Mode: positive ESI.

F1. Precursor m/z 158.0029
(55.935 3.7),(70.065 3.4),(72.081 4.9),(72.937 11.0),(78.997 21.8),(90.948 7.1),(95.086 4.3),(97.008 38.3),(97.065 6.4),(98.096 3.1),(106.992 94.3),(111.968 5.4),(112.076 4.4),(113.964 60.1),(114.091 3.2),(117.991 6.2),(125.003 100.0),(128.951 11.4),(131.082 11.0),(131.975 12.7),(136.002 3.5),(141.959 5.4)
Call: Unassigned. Retention time: 45 s.

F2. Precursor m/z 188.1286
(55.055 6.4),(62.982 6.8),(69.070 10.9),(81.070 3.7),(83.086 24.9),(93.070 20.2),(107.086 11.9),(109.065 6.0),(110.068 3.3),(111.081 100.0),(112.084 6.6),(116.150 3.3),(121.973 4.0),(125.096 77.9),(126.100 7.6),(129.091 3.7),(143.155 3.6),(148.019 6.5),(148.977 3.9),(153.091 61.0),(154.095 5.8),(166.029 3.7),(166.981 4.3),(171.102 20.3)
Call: The ion is C9H18NO3+. Class: Lactones. Confidence 1.00. Retention time: 224 s.
Annotated peaks: 55.055: C4H7+ (loss of C5H11NO3) | 69.070: C5H9+ (loss of C4H9NO3) | 83.086: C6H11+ (loss of C3H7NO3) | 93.070: C7H9+ (loss of C2H9NO3) | 107.086: C8H11+ (loss of CH7NO3) | 109.065: C7H9O+ (loss of C2H9NO2) | 111.081: C7H11O+ (loss of C2H7NO2) | 125.096: C8H13O+ (loss of CH5NO2) | 153.091: C9H13O2+ (loss of H2O + NH3) | 171.102: C9H15O3+ (loss of NH3)

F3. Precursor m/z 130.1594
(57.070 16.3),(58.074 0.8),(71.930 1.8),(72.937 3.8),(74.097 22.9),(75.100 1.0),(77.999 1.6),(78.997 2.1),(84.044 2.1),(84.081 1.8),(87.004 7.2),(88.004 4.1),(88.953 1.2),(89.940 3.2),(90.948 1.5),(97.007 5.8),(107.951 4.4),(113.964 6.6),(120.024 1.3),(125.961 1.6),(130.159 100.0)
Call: The ion is C8H20N+. Class: Organonitrogen compounds. Confidence 0.98. Retention time: 142 s.
Annotated peaks: 57.070: C4H9+ (loss of C4H11N) | 74.097: C4H12N+ (loss of C4H8) | 130.159: C8H20N+ precursor

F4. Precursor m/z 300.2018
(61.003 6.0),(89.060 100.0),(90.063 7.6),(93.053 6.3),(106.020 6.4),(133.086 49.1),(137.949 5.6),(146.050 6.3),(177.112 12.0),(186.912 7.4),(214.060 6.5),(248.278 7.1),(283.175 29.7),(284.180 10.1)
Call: Best structure, with high confidence: Hexaethylene glycol, OCCOCCOCCOCCOCCOCCO (C12H26O7, [M+NH4]+). Class: Organooxygen compounds. Confidence 0.93. Retention time: 154 s.
Annotated peaks: 89.060: C4H9O2+ (*CCOCCO) | 133.086: C6H13O3+ (*CCOCCOCCO) | 283.175: C12H27O7+ (loss of NH3)
Possible structures for C12H26O7 [M+NH4]+ (probability): Hexaethylene glycol, OCCOCCOCCOCCOCCOCCO, p=0.93 | not listed, p=0.07

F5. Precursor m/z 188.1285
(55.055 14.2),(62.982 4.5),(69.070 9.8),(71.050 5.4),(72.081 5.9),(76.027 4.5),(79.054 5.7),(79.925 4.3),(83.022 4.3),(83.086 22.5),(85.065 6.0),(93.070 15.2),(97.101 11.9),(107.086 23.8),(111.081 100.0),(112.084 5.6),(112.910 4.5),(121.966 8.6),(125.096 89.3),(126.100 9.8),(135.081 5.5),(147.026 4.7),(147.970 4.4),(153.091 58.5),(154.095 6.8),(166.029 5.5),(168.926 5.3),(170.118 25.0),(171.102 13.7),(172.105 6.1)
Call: The ion is C9H18NO3+. Class: Lactones. Confidence 1.00. Retention time: 203 s.
Annotated peaks: 55.055: C4H7+ (loss of C5H11NO3) | 69.070: C5H9+ (loss of C4H9NO3) | 71.050: C4H7O+ (loss of C5H11NO2) | 79.054: C6H7+ (loss of C3H11NO3) | 83.086: C6H11+ (loss of C3H7NO3) | 85.065: C5H9O+ (loss of C4H9NO2) | 93.070: C7H9+ (loss of C2H9NO3) | 97.101: C7H13+ (loss of C2H5NO3) | 107.086: C8H11+ (loss of CH7NO3) | 111.081: C7H11O+ (loss of C2H7NO2) | 125.096: C8H13O+ (loss of CH5NO2) | 135.081: C9H11O+ (loss of 2 H2O + NH3) | 153.091: C9H13O2+ (loss of H2O + NH3) | 170.118: C9H16NO2+ (loss of H2O) | 171.102: C9H15O3+ (loss of NH3)

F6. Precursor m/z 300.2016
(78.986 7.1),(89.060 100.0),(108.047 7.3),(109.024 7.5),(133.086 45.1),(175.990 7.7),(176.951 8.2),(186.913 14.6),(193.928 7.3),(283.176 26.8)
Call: Best structure, with high confidence: Hexaethylene glycol, OCCOCCOCCOCCOCCOCCO (C12H26O7, [M+NH4]+). Class: Organooxygen compounds. Confidence 0.93. Retention time: 93 s.
Annotated peaks: 89.060: C4H9O2+ (*CCOCCO) | 133.086: C6H13O3+ (*CCOCCOCCO) | 283.176: C12H27O7+ (loss of NH3)
Possible structures for C12H26O7 [M+NH4]+ (probability): Hexaethylene glycol, OCCOCCOCCOCCOCCOCCO, p=0.93 | not listed, p=0.07

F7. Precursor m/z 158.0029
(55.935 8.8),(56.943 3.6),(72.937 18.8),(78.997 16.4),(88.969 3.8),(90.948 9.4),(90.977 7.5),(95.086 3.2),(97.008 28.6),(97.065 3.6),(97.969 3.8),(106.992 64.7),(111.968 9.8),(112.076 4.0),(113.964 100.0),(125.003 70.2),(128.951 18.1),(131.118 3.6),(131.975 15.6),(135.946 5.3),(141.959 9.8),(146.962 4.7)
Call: Not annotated. Retention time: 59 s.

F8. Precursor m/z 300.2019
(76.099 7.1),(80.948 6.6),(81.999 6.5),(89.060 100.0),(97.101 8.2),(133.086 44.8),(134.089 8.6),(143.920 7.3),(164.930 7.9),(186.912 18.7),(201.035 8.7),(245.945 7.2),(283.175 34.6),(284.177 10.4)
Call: Best structure, with high confidence: Hexaethylene glycol, OCCOCCOCCOCCOCCOCCO (C12H26O7, [M+NH4]+). Class: Organooxygen compounds. Confidence 0.93. Retention time: 196 s.
Annotated peaks: 89.060: C4H9O2+ (*CCOCCO) | 97.101: C7H13+ | 133.086: C6H13O3+ (*CCOCCOCCO) | 283.175: C12H27O7+ (loss of NH3)
Possible structures for C12H26O7 [M+NH4]+ (probability): Hexaethylene glycol, OCCOCCOCCOCCOCCOCCO, p=0.93 | not listed, p=0.07

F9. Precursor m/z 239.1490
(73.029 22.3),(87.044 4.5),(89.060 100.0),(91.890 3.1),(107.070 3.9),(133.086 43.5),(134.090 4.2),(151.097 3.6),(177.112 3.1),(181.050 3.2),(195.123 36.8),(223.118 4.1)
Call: The ion is C10H23O6+. Class: Organooxygen compounds. Possibly formed in the source. Confidence 1.00. Retention time: 3 s.
Annotated peaks: 73.029: C3H5O2+ (loss of C7H18O4) | 87.044: C4H7O2+ (loss of C6H16O4) | 89.060: C4H9O2+ (loss of C6H14O4) | 133.086: C6H13O3+ (loss of C4H10O3) | 195.123: C8H19O5+ (loss of C2H4O) | 223.118: C9H19O6+ (loss of CH4)

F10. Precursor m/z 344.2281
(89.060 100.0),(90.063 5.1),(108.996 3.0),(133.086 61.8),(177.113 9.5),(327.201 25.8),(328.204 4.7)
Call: Best structure, with high confidence: heptaethylene glycol, OCCOCCOCCOCCOCCOCCOCCO (C14H30O8, [M+NH4]+). Class: Organooxygen compounds. Confidence 0.96. Retention time: 181 s.
Annotated peaks: 89.060: C4H9O2+ (*CCOCCO) | 133.086: C6H13O3+ (*CCOCCOCCO) | 177.113: C8H17O4+ (*CCOCCOCCOCCO) | 327.201: C14H31O8+ (loss of NH3)
Possible structures for C14H30O8 [M+NH4]+ (probability): heptaethylene glycol, OCCOCCOCCOCCOCCOCCOCCO, p=0.96 | not listed, p=0.04

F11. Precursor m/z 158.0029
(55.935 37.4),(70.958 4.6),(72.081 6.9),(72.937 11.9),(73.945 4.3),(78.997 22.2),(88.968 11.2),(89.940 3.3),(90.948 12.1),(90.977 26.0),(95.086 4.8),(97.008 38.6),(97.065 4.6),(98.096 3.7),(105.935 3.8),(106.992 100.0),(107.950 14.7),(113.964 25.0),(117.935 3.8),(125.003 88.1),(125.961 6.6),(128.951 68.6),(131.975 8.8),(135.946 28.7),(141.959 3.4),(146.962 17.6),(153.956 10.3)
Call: Not annotated. Retention time: 192 s.

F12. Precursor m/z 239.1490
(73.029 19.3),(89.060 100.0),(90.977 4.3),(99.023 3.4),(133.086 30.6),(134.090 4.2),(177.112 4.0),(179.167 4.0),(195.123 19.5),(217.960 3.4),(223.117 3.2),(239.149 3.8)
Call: The ion is C10H23O6+. Class: Organooxygen compounds. Possibly formed in the source. Confidence 1.00. Retention time: 24 s.
Annotated peaks: 73.029: C3H5O2+ (loss of C7H18O4) | 89.060: C4H9O2+ (loss of C6H14O4) | 133.086: C6H13O3+ (loss of C4H10O3) | 177.112: C8H17O4+ (loss of C2H6O2) | 195.123: C8H19O5+ (loss of C2H4O) | 239.149: C10H23O6+ precursor

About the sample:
Mass spectrometer: Q Exactive
Study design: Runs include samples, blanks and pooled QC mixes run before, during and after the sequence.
Project: Laboratory UC Berkeley Metabolomics
Keywords: metabolomics, LC/MS
MassIVE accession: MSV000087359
